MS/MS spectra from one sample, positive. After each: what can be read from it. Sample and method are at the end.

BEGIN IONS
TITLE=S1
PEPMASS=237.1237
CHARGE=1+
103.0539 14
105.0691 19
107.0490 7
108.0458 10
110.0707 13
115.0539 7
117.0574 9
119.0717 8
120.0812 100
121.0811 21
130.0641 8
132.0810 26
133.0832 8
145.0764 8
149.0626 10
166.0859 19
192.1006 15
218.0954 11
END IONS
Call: Likely formula C12H16N2O3 ([M+H]+, ion C12H17N2O3+). Confidence 0.94. Retention time: 60 s.
Structure candidates for C12H16N2O3 [M+H]+, most likely first: 0.30 beta-Ala-Phe, NCCC(=O)NC(Cc1ccccc1)C(=O)O; 0.04 Ala-phe, CC(N)C(=O)NC(Cc1ccccc1)C(=O)O; 0.66 something else
Annotated peaks: 192.1006 = C11H14NO2+; 166.0859 = C9H12NO2+; 145.0764 = C9H9N2+; 132.0810 = C9H10N+; 130.0641 = C9H8N+; 120.0812 = C8H10N+; 115.0539 = C9H7+; 107.0490 = C7H7O+; 105.0691 = C8H9+; 103.0539 = C8H7+

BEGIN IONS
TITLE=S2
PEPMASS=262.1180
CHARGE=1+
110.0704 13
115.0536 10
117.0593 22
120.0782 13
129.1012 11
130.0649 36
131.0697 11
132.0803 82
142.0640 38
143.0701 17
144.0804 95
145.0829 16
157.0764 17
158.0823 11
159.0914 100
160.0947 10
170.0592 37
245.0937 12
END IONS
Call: C13H15N3O3, [M+H]+: Trp-gly or an isomer (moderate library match). NC(Cc1c[nH]c2ccccc12)C(=O)NCC(=O)O. Retention time: 80 s.
Annotated peaks: 170.0592 = C11H8NO+; 159.0914 = C10H11N2+; 158.0823 = C10H10N2+•; 157.0764 = C10H9N2+; 144.0804 = C10H10N+; 142.0640 = C10H8N+; 132.0803 = C9H10N+; 130.0649 = C9H8N+; 115.0536 = C9H7+

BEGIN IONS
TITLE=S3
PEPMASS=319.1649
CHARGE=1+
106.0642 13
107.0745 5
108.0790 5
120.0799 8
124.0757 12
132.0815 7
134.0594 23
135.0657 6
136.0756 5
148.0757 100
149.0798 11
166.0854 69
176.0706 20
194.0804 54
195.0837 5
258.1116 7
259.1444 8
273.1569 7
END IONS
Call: Composition C17H23N2O4+; not identified further. Confidence 0.99. Retention time: 290 s.
Annotated peaks: 259.1444 = C15H19N2O2+; 258.1116 = C15H16NO3+; 194.0804 = C10H12NO3+; 176.0706 = C10H10NO2+; 166.0854 = C9H12NO2+; 148.0757 = C9H10NO+; 136.0756 = C8H10NO+; 134.0594 = C8H8NO+; 132.0815 = C9H10N+; 124.0757 = C7H10NO+; 120.0799 = C8H10N+; 106.0642 = C7H8N+

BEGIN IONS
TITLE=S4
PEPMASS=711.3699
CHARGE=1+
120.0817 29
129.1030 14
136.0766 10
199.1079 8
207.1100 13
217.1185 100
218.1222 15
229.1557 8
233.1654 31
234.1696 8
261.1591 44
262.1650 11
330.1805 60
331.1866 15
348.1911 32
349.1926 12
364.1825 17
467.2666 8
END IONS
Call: Likely formula C36H50N6O9 ([M+H]+, ion C36H51N6O9+). Confidence 0.93. Retention time: 292 s.
Annotated peaks: 348.1911 = C18H26N3O4+; 330.1805 = C18H24N3O3+; 261.1591 = C15H21N2O2+; 233.1654 = C14H21N2O+; 229.1557 = C11H21N2O3+; 199.1079 = C9H15N2O3+; 136.0766 = C8H10NO+; 129.1030 = C6H13N2O+; 120.0817 = C8H10N+

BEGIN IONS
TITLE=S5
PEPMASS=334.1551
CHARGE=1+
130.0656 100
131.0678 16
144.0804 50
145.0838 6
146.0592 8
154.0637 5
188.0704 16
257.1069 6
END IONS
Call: Level 3: C20H19N3O2 | [M+H]+ | c1cccc2c(CNC(Cc3c[nH]c4ccccc34)C(=O)O)c[nH]c12 or isomer. Retention time: 287 s.
Annotated peaks: 188.0704 = C11H10NO2+; 146.0592 = C9H8NO+; 144.0804 = C10H10N+; 130.0656 = C9H8N+

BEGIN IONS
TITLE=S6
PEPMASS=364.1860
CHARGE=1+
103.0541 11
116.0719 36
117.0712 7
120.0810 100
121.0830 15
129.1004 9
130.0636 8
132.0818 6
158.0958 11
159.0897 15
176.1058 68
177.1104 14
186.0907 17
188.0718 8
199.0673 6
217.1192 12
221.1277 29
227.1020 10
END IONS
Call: Likely formula C18H25N3O5 ([M+H]+, ion C18H26N3O5+). Confidence 0.95. Retention time: 151 s.
Structure candidates for C18H25N3O5 [M+H]+, most likely first: 0.53 Phe-Thr-Pro, CC(O)C(NC(=O)C(N)Cc1ccccc1)C(=O)N1CCCC1C(=O)O; 0.11 Thr-Phe-Pro, CC(O)C(N)C(=O)NC(Cc1ccccc1)C(=O)N1CCCC1C(=O)O; 0.36 something else
Annotated peaks: 227.1020 = C10H15N2O4+; 221.1277 = C12H17N2O2+; 217.1192 = C9H17N2O4+; 186.0907 = C12H12NO+; 176.1058 = C11H14NO+; 158.0958 = C11H12N+; 130.0636 = C9H8N+; 120.0810 = C8H10N+; 103.0541 = C8H7+

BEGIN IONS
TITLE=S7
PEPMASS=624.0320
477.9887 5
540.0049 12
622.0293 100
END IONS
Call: Unknown. Retention time: 95 s.

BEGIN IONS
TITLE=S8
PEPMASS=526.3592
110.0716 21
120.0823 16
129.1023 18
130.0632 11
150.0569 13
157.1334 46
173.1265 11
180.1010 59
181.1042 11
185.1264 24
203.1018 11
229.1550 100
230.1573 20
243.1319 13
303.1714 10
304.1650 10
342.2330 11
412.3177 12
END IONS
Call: Unassigned. Retention time: 286 s.

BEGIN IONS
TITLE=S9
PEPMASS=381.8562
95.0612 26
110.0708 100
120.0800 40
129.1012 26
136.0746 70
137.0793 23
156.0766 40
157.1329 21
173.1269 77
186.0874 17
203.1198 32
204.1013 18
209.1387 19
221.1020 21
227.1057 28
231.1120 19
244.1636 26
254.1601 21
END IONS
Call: Unknown. Retention time: 168 s.

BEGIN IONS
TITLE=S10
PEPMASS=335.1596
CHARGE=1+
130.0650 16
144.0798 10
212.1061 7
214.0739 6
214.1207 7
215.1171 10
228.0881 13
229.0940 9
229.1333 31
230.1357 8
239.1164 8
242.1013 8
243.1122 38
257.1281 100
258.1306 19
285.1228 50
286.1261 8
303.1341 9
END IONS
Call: Likely formula C17H22N2O5 ([M+H]+, ion C17H23N2O5+). Confidence 0.93. Retention time: 294 s.
Annotated peaks: 303.1341 = C16H19N2O4+; 285.1228 = C16H17N2O3+; 257.1281 = C15H17N2O2+; 243.1122 = C14H15N2O2+; 242.1013 = C11H16NO5+; 239.1164 = C15H15N2O+; 229.1333 = C14H17N2O+; 228.0881 = C13H12N2O2+•; 215.1171 = C13H15N2O+; 214.1207 = C14H16NO+; 212.1061 = C14H14NO+; 144.0798 = C10H10N+; 130.0650 = C9H8N+

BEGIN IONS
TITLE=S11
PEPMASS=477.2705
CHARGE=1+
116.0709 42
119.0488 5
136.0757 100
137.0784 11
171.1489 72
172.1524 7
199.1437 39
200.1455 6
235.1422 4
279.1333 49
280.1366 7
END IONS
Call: Likely formula C24H36N4O6 ([M+H]+, ion C24H37N4O6+). Confidence 0.99. Retention time: 192 s.
Structure candidates for C24H36N4O6 [M+H]+, most likely first: 0.22 CC(C)C(N)C(=O)NC(C(=O)NC(Cc1ccc(O)cc1)C(=O)N1CCCC1C(=O)O)C(C)C (in silico); 0.78 something else
Annotated peaks: 279.1333 = C14H19N2O4+; 235.1422 = C13H19N2O2+; 199.1437 = C10H19N2O2+; 171.1489 = C9H19N2O+; 136.0757 = C8H10NO+; 119.0488 = C8H7O+; 116.0709 = C5H10NO2+

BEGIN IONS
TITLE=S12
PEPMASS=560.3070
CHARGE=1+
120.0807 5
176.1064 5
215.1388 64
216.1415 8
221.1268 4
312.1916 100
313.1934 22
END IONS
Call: Likely formula C28H41N5O7 ([M+H]+, ion C28H42N5O7+). Confidence 0.99. Retention time: 227 s.
Structure candidates for C28H41N5O7 [M+H]+, most likely first: 0.22 CC(C)C(NC(=O)C1CCCN1C(=O)C1CCCN1C(=O)C(NC(=O)C(N)Cc1ccccc1)C(C)O)C(=O)O (in silico); 0.78 something else
Annotated peaks: 312.1916 = C15H26N3O4+; 215.1388 = C10H19N2O3+; 176.1064 = C11H14NO+; 120.0807 = C8H10N+

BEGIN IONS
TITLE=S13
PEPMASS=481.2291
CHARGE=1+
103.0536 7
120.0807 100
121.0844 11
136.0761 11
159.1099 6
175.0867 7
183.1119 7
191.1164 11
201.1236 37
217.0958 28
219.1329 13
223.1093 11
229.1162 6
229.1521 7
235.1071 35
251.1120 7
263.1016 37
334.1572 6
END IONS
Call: Likely formula C22H32N4O8 ([M+H]+, ion C22H33N4O8+). Confidence 0.96. Retention time: 210 s.
Structure candidates for C22H32N4O8 [M+H]+, most likely first: 0.07 CCC(C)C(NC(=O)C(CO)NC(=O)C(Cc1ccccc1)NC(=O)C(N)CC(=O)O)C(=O)O; 0.04 CC(C)CC(NC(=O)C(CC(=O)O)NC(=O)C(N)Cc1ccccc1)C(=O)NC(CO)C(=O)O (in silico); 0.03 CC(C)CC(NC(=O)C(Cc1ccccc1)NC(=O)C(N)CC(=O)O)C(=O)NC(CO)C(=O)O (in silico); 0.86 something else
Annotated peaks: 263.1016 = C13H15N2O4+; 235.1071 = C12H15N2O3+; 229.1162 = C10H17N2O4+; 223.1093 = C14H13N3+•; 219.1329 = C9H19N2O4+; 217.0958 = C12H13N2O2+; 201.1236 = C9H17N2O3+; 191.1164 = C11H15N2O+; 183.1119 = C9H15N2O2+; 175.0867 = C10H11N2O+; 136.0761 = C8H10NO+; 120.0807 = C8H10N+; 103.0536 = C8H7+

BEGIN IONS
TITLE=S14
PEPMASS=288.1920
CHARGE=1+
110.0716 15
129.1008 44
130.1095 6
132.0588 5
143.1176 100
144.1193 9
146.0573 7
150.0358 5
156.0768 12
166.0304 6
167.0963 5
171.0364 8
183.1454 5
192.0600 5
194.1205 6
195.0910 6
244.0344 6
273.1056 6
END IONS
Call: Likely formula C13H25N3O4 ([M+H]+, ion C13H26N3O4+). Confidence 0.94. Retention time: 127 s.
Annotated peaks: 156.0768 = C6H10N3O2+; 143.1176 = C7H15N2O+; 129.1008 = C6H13N2O+; 110.0716 = C5H8N3+

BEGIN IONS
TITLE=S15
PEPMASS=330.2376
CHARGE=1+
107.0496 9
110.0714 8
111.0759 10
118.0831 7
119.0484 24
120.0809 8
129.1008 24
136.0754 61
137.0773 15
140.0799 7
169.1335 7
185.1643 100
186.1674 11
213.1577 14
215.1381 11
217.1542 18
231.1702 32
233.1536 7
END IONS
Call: Likely formula C16H31N3O4 ([M+H]+, ion C16H32N3O4+). Confidence 0.96. Retention time: 180 s.
Structure candidates for C16H31N3O4 [M+H]+, most likely first: 0.25 Leu-Val-Val, CC(C)CC(N)C(=O)NC(C(=O)NC(C(=O)O)C(C)C)C(C)C; 0.14 Ile-Val-Val, CCC(C)C(N)C(=O)NC(C(=O)NC(C(=O)O)C(C)C)C(C)C; 0.07 Val-Ile-Val, CCC(C)C(NC(=O)C(N)C(C)C)C(=O)NC(C(=O)O)C(C)C; 0.05 Val-Leu-Val, CC(C)CC(NC(=O)C(N)C(C)C)C(=O)NC(C(=O)O)C(C)C; 0.49 something else
Annotated peaks: 233.1536 = C15H21O2+; 231.1702 = C11H23N2O3+; 217.1542 = C10H21N2O3+; 215.1381 = C10H19N2O3+; 213.1577 = C11H21N2O2+; 185.1643 = C10H21N2O+; 169.1335 = C9H17N2O+; 136.0754 = C8H10NO+; 129.1008 = C6H13N2O+; 120.0809 = C8H10N+; 119.0484 = C8H7O+; 110.0714 = C5H8N3+; 107.0496 = C7H7O+

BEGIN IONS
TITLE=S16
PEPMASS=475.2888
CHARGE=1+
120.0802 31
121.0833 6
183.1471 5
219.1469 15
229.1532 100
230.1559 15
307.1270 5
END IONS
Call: Likely formula C25H38N4O5 ([M+H]+, ion C25H39N4O5+). Confidence 0.98. Retention time: 274 s.
Structure candidates for C25H38N4O5 [M+H]+, most likely first: 0.12 CCC(C)C(NC(=O)C1CCCN1C(=O)C(Cc1ccccc1)NC(=O)C(N)C(C)C)C(=O)O (in silico); 0.05 CC(C)CC(NC(=O)C1CCCN1C(=O)C(Cc1ccccc1)NC(=O)C(N)C(C)C)C(=O)O (in silico); 0.83 something else
Annotated peaks: 307.1270 = C15H19N2O5+; 229.1532 = C11H21N2O3+; 219.1469 = C13H19N2O+; 120.0802 = C8H10N+

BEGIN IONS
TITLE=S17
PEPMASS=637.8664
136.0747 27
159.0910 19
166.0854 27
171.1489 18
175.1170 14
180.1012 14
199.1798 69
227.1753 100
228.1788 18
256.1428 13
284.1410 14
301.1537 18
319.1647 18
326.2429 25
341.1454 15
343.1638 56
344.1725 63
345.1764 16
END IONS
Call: Not annotated. Retention time: 298 s.

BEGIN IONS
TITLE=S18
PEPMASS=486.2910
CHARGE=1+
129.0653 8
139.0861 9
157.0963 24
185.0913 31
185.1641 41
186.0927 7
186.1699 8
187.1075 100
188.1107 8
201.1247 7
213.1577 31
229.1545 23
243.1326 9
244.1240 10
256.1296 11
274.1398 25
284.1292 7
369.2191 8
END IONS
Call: Likely formula C22H39N5O7 ([M+H]+, ion C22H40N5O7+). Confidence 0.93. Retention time: 137 s.
Structure candidates for C22H39N5O7 [M+H]+, most likely first: 0.30 CC(C)CC(NC(=O)C(N)C(C)C)C(=O)NC(CO)C(=O)N1CCCC1C(=O)NC(C)C(=O)O; 0.05 CCC(C)C(NC(=O)C(N)C(C)C)C(=O)NC(CO)C(=O)N1CCCC1C(=O)NC(C)C(=O)O (in silico); 0.65 something else
Annotated peaks: 274.1398 = C11H20N3O5+; 256.1296 = C11H18N3O4+; 244.1240 = C5H18N5O6+; 243.1326 = C11H19N2O4+; 229.1545 = C11H21N2O3+; 187.1075 = C8H15N2O3+; 185.1641 = C10H21N2O+; 185.0913 = C8H13N2O3+; 157.0963 = C7H13N2O2+; 139.0861 = C7H11N2O+; 129.0653 = C5H9N2O2+

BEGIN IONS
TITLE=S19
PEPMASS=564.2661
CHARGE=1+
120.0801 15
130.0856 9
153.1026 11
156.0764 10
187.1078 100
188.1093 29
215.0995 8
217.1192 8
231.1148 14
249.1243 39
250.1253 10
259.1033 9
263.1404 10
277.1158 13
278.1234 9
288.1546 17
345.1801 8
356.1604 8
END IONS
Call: Likely formula C26H37N5O9 ([M+H]+, ion C26H38N5O9+). Confidence 0.93. Retention time: 169 s.
Structure candidates for C26H37N5O9 [M+H]+, most likely first: 0.20 CC(NC(=O)C1CCCN1C(=O)C(NC(=O)C(Cc1ccccc1)NC(=O)C(N)CCC(=O)O)C(C)O)C(=O)O (in silico); 0.80 something else
Annotated peaks: 356.1604 = C19H22N3O4+; 345.1801 = C19H25N2O4+; 288.1546 = C12H22N3O5+; 249.1243 = C13H17N2O3+; 231.1148 = C18H15+; 217.1192 = C9H17N2O4+; 215.0995 = C4H15N4O6+; 187.1078 = C8H15N2O3+; 156.0764 = C6H10N3O2+; 153.1026 = C8H13N2O+; 130.0856 = C6H12NO2+; 120.0801 = C8H10N+

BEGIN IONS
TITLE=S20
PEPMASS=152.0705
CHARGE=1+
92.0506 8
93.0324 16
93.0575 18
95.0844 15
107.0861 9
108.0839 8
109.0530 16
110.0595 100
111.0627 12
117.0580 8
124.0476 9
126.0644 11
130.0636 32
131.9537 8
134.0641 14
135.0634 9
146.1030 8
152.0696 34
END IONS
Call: Likely formula C8H9NO2 ([M+H]+, ion C8H10NO2+). Confidence 0.90. Retention time: 44 s.
Structure candidates for C8H9NO2 [M+H]+, most likely first: 0.28 Acetaminophen, CC(=O)Nc1ccc(O)cc1; 0.06 N-[(E)-2-(furan-3-yl)ethenyl]acetamide, CC(=O)NC=Cc1ccoc1; 0.66 something else
Annotated peaks: 152.0696 = C8H10NO2+ precursor; 110.0595 = C6H8NO+; 109.0530 = C6H7NO+•; 93.0575 = C6H7N+•; 93.0324 = C6H5O+

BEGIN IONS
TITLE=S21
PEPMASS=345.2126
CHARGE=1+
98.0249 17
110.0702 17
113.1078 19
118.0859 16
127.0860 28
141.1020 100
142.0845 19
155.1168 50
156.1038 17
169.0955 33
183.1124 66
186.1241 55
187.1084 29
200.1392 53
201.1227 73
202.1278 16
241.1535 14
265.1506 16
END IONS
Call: Likely formula C15H28N4O5 ([M+H]+, ion C15H29N4O5+). Confidence 0.96. Retention time: 149 s.
Annotated peaks: 265.1506 = C9H21N4O5+; 241.1535 = C12H21N2O3+; 201.1227 = C9H17N2O3+; 200.1392 = C9H18N3O2+; 187.1084 = C8H15N2O3+; 186.1241 = C8H16N3O2+; 183.1124 = C9H15N2O2+; 169.0955 = C8H13N2O2+; 155.1168 = C8H15N2O+; 141.1020 = C7H13N2O+; 127.0860 = C6H11N2O+; 118.0859 = C5H12NO2+; 113.1078 = C6H13N2+; 110.0702 = C5H8N3+

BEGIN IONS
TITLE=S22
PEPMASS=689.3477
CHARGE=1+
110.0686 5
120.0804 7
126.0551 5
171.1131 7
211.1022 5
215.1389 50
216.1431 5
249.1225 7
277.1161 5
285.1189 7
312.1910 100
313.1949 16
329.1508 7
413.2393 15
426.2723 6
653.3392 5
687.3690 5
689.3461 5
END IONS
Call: Likely formula C33H48N6O10 ([M+H]+, ion C33H49N6O10+). Class: Polypeptides. Confidence 0.92. Retention time: 241 s.
Structure candidates for C33H48N6O10 [M+H]+, most likely first: 0.21 CC(C)C(NC(=O)C1CCCN1C(=O)C1CCCN1C(=O)C(NC(=O)C(Cc1ccccc1)NC(=O)C(N)CCC(=O)O)C(C)O)C(=O)O (in silico); 0.79 something else
Annotated peaks: 689.3461 = C33H49N6O10+ precursor; 312.1910 = C15H26N3O4+; 249.1225 = C13H17N2O3+; 215.1389 = C10H19N2O3+; 211.1022 = C5H15N4O5+; 171.1131 = C8H15N2O2+; 126.0551 = C6H8NO2+; 120.0804 = C8H10N+

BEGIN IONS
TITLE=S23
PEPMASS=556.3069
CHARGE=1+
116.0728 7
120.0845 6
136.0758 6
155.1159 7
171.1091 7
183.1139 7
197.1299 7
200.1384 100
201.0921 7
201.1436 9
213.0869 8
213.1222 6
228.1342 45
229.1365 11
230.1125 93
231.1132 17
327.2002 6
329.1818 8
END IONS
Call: Likely formula C24H41N7O8 ([M+H]+, ion C24H42N7O8+). Confidence 0.94. Retention time: 168 s.
Structure candidates for C24H41N7O8 [M+H]+, most likely first: 0.14 CCC(C)C(NC(=O)C(N)CC(N)=O)C(=O)NC(C(=O)N1CCCC1C(=O)NC(CC(N)=O)C(=O)O)C(C)C (in silico); 0.05 CC(C)CC(NC(=O)C(N)CC(N)=O)C(=O)NC(C(=O)N1CCCC1C(=O)NC(CC(N)=O)C(=O)O)C(C)C (in silico); 0.04 CC(NC(=O)CN)C(=O)NC(C(=O)NC(C(=O)N1CCCC1C(=O)NC(CC(N)=O)C(=O)O)C(C)C)C(C)C; 0.77 something else
Annotated peaks: 329.1818 = C14H25N4O5+; 230.1125 = C9H16N3O4+; 228.1342 = C10H18N3O3+; 213.1222 = C10H17N2O3+; 201.0921 = C13H13O2+; 200.1384 = C9H18N3O2+; 136.0758 = C8H10NO+

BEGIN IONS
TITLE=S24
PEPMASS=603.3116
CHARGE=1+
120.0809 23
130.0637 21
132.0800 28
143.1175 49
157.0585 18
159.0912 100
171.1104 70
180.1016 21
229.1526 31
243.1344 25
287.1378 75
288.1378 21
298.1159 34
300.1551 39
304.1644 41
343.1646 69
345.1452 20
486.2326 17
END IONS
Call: Likely formula C29H42N6O8 ([M+H]+, ion C29H43N6O8+). Confidence 0.93. Retention time: 282 s.
Annotated peaks: 486.2326 = C24H32N5O6+; 345.1452 = C18H21N2O5+; 343.1646 = C19H23N2O4+; 304.1644 = C16H22N3O3+; 300.1551 = C13H22N3O5+; 287.1378 = C16H19N2O3+; 180.1016 = C10H14NO2+; 159.0912 = C10H11N2+; 143.1175 = C7H15N2O+; 132.0800 = C9H10N+; 130.0637 = C9H8N+; 120.0809 = C8H10N+

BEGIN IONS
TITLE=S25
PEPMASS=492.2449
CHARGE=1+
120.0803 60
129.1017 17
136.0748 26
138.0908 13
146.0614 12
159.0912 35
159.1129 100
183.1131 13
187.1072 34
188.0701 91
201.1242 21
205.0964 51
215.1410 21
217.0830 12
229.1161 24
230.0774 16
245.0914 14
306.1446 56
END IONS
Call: Likely formula C23H33N5O7 ([M+H]+, ion C23H34N5O7+). Confidence 0.91. Retention time: 220 s.
Structure candidates for C23H33N5O7 [M+H]+, most likely first: 0.21 CC(C)C(NC(=O)C(N)CO)C(=O)NC(C(=O)NC(Cc1c[nH]c2ccccc12)C(=O)O)C(C)O (in silico); 0.79 something else
Annotated peaks: 306.1446 = C15H20N3O4+; 245.0914 = C13H13N2O3+; 230.0774 = C8H12N3O5+; 217.0830 = C8H13N2O5+; 205.0964 = C11H13N2O2+; 201.1242 = C9H17N2O3+; 188.0701 = C11H10NO2+; 187.1072 = C8H15N2O3+; 183.1131 = C9H15N2O2+; 159.1129 = C7H15N2O2+; 159.0912 = C10H11N2+; 138.0908 = C8H12NO+; 136.0748 = C8H10NO+; 129.1017 = C6H13N2O+; 120.0803 = C8H10N+

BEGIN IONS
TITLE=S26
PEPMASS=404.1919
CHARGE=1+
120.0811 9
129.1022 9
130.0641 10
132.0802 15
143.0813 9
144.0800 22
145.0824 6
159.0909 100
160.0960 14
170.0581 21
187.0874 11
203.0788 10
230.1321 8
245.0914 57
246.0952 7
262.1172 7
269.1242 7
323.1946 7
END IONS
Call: Likely formula C19H25N5O5 ([M+H]+, ion C19H26N5O5+). Confidence 0.94. Retention time: 153 s.
Structure candidates for C19H25N5O5 [M+H]+, most likely first: 0.22 CC(N)C(=O)NC(C)C(=O)NC(Cc1c[nH]c2ccccc12)C(=O)NCC(=O)O (in silico); 0.78 something else
Annotated peaks: 269.1242 = C11H17N4O4+; 262.1172 = C13H16N3O3+; 245.0914 = C13H13N2O3+; 187.0874 = C11H11N2O+; 159.0909 = C10H11N2+; 144.0800 = C10H10N+; 143.0813 = C6H11N2O2+; 132.0802 = C9H10N+; 130.0641 = C9H8N+; 129.1022 = C6H13N2O+; 120.0811 = C8H10N+

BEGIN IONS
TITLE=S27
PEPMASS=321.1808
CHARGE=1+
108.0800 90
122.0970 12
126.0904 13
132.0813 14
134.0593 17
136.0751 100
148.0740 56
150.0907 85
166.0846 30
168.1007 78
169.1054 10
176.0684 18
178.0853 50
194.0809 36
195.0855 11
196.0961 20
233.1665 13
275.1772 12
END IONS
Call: Tentative composition C17H25N2O4+. This ion alone may not settle the call. Confidence 0.71. Retention time: 303 s.
Annotated peaks: 196.0961 = C10H14NO3+; 194.0809 = C10H12NO3+; 178.0853 = C10H12NO2+; 168.1007 = C9H14NO2+; 166.0846 = C9H12NO2+; 150.0907 = C9H12NO+; 136.0751 = C8H10NO+; 134.0593 = C8H8NO+; 132.0813 = C9H10N+; 126.0904 = C7H12NO+; 122.0970 = C8H12N+; 108.0800 = C7H10N+

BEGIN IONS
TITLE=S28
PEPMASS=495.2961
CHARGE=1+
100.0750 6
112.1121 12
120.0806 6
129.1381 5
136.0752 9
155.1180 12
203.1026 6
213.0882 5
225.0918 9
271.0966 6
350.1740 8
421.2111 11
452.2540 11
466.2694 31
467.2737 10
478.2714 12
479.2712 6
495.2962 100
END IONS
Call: Likely formula C28H38N4O4 ([M+H]+, ion C28H39N4O4+). Confidence 0.93. Retention time: 184 s.
Structure candidates for C28H38N4O4 [M+H]+, most likely first: 0.08 O=C1CC2NCCCNCCCCN(CCCN1)C(=O)CCc1ccc(O)c(c1)Oc1ccc2cc1 (in silico); 0.03 O=C1CC2NCCCNCCCCN(CCCN1)C(=O)C(Cc1ccc(O)cc1)c1cc2ccc1O (in silico); 0.89 something else
Annotated peaks: 495.2962 = C28H39N4O4+ precursor; 478.2714 = C28H36N3O4+; 466.2694 = C27H36N3O4+; 452.2540 = C26H34N3O4+; 421.2111 = C25H29N2O4+; 350.1740 = C22H24NO3+; 225.0918 = C15H13O2+; 213.0882 = C12H11N3O+•; 203.1026 = C8H15N2O4+; 155.1180 = C8H15N2O+; 136.0752 = C8H10NO+; 129.1381 = C7H17N2+; 120.0806 = C8H10N+; 112.1121 = C7H14N+; 100.0750 = C5H10NO+

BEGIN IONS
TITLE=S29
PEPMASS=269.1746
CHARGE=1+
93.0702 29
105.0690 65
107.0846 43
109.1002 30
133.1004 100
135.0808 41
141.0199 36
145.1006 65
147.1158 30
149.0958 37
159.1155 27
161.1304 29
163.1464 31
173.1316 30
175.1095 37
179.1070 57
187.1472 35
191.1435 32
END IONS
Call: Best formula C15H24O4 as [M+H]+; not identified further. Retention time: 172 s.
Annotated peaks: 191.1435 = C13H19O+; 187.1472 = C14H19+; 179.1070 = C11H15O2+; 173.1316 = C13H17+; 163.1464 = C12H19+; 159.1155 = C12H15+; 149.0958 = C10H13O+; 147.1158 = C11H15+; 145.1006 = C11H13+; 135.0808 = C9H11O+; 133.1004 = C10H13+; 109.1002 = C8H13+; 107.0846 = C8H11+; 105.0690 = C8H9+; 93.0702 = C7H9+

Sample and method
Organisms in the study include: Homo sapiens, Rattus norvegicus
Acquired on: maXis
Preparation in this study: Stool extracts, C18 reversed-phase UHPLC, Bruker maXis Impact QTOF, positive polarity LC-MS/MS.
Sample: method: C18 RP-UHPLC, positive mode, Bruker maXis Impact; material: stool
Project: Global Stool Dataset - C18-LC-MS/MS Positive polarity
Keywords: Stool
MassIVE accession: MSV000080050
